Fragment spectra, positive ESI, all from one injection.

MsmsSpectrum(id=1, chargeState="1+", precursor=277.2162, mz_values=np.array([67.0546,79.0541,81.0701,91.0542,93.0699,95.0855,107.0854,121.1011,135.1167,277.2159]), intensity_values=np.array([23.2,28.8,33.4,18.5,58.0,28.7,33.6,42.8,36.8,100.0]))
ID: Ion formula C18H29O2+; adduct and structure open. RT = 8.7 min.
Assigned peaks: 67.0546 C5H7+; 79.0541 C6H7+; 81.0701 C6H9+; 91.0542 C7H7+; 93.0699 C7H9+; 95.0855 C7H11+; 107.0854 C8H11+; 135.1167 C10H15+; 277.2159 precursor

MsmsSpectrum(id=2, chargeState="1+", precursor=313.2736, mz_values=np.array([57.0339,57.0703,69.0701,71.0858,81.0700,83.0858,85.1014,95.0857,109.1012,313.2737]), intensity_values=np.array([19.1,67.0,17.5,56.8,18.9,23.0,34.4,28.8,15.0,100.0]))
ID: Ion formula C19H37O3+; adduct and structure open. RT = 8.9 min.
Assigned peaks: 57.0339 C3H5O+; 57.0703 C4H9+; 69.0701 C5H9+; 71.0858 C5H11+; 81.0700 C6H9+; 83.0858 C6H11+; 85.1014 C6H13+; 95.0857 C7H11+; 109.1012 C8H13+; 313.2737 precursor

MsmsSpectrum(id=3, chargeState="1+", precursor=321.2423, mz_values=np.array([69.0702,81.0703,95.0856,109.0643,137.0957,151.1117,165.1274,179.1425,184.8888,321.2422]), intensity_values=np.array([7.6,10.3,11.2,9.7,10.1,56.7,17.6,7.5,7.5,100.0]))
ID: Ion formula C20H33O3+; adduct and structure open. RT = 9.2 min.
Assigned peaks: 69.0702 C5H9+; 81.0703 C6H9+; 95.0856 C7H11+; 109.0643 C7H9O+; 137.0957 C9H13O+; 151.1117 C10H15O+; 165.1274 C11H17O+; 179.1425 C12H19O+; 321.2422 precursor

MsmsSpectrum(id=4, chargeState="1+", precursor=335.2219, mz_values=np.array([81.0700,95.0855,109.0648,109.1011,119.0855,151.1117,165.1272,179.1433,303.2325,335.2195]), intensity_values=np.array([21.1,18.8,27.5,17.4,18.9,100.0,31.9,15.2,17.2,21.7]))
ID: Ion formula C20H31O4+; adduct and structure open. RT = 9.3 min.
Assigned peaks: 81.0700 C6H9+; 95.0855 C7H11+; 109.0648 C7H9O+; 109.1011 C8H13+; 119.0855 C9H11+; 151.1117 C10H15O+; 165.1272 C11H17O+; 179.1433 C12H19O+; 335.2195 precursor
Possible structures for C20H30O4 [M+H]+ (probability): CCC1OC(=O)C(C)C(=O)C(C)=CC(C)CC(C)C(=O)C=CC1C (13%); CC1(C(=O)O)CCCC2(C)C3CCC4CC3(CCC12)CC4C(=O)O (7%); something else (80%)

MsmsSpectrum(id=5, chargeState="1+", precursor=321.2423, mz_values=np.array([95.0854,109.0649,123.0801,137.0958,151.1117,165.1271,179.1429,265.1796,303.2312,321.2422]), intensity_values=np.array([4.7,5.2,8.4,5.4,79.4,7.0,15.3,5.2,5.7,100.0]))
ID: Ion formula C20H33O3+; adduct and structure open. RT = 9.5 min.
Assigned peaks: 95.0854 C7H11+; 109.0649 C7H9O+; 123.0801 C8H11O+; 137.0958 C9H13O+; 151.1117 C10H15O+; 165.1271 C11H17O+; 179.1429 C12H19O+; 265.1796 C16H25O3+ loss of C4H8; 303.2312 C20H31O2+ loss of H2O; 321.2422 precursor

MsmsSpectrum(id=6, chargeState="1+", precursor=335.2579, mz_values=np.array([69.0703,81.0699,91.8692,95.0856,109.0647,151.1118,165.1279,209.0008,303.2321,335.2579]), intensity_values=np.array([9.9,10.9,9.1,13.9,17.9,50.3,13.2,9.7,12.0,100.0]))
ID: Ion formula C21H35O3+; adduct and structure open. RT = 10.1 min.
Assigned peaks: 69.0703 C5H9+; 81.0699 C6H9+; 95.0856 C7H11+; 109.0647 C7H9O+; 151.1118 C10H15O+; 165.1279 C11H17O+; 303.2321 C20H31O2+ loss of CH4O; 335.2579 precursor
Possible structures for C21H34O3 [M+H]+ (probability): CCCc1oc(C=CCCCCCCCCC(=O)OC)c(C)c1C (in silico) (20%); something else (80%)

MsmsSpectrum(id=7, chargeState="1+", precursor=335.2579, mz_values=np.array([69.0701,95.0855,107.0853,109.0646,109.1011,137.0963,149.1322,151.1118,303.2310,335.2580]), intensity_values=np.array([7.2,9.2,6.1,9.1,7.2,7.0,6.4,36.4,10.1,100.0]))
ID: Likely formula C21H34O3 ([M+H]+, ion C21H35O3+). RT = 10.5 min.
Assigned peaks: 69.0701 C5H9+; 95.0855 C7H11+; 107.0853 C8H11+; 109.0646 C7H9O+; 109.1011 C8H13+; 137.0963 C9H13O+; 149.1322 C11H17+; 151.1118 C10H15O+; 303.2310 C20H31O2+ loss of CH4O; 335.2580 precursor
Possible structures for C21H34O3 [M+H]+ (probability): CCCc1oc(C=CCCCCCCCCC(=O)OC)c(C)c1C (in silico) (16%); COC(=O)CC(C)CCC1(C)C2=C(CCC1C)C(C)(C)C(=O)CC2 (3%); something else (81%)

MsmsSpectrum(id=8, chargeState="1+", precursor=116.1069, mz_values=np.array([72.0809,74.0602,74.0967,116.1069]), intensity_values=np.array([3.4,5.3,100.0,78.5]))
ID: Ion formula C6H14NO+; adduct and structure open. Likely class: Carboxylic acids and derivatives. RT = 11.7 min.
Assigned peaks: 74.0602 C3H8NO+ loss of C3H6; 74.0967 C4H12N+ loss of C2H2O; 116.1069 precursor

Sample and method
Source given for the study: environmental samples
Mass spectrometer: Q Exactive
Study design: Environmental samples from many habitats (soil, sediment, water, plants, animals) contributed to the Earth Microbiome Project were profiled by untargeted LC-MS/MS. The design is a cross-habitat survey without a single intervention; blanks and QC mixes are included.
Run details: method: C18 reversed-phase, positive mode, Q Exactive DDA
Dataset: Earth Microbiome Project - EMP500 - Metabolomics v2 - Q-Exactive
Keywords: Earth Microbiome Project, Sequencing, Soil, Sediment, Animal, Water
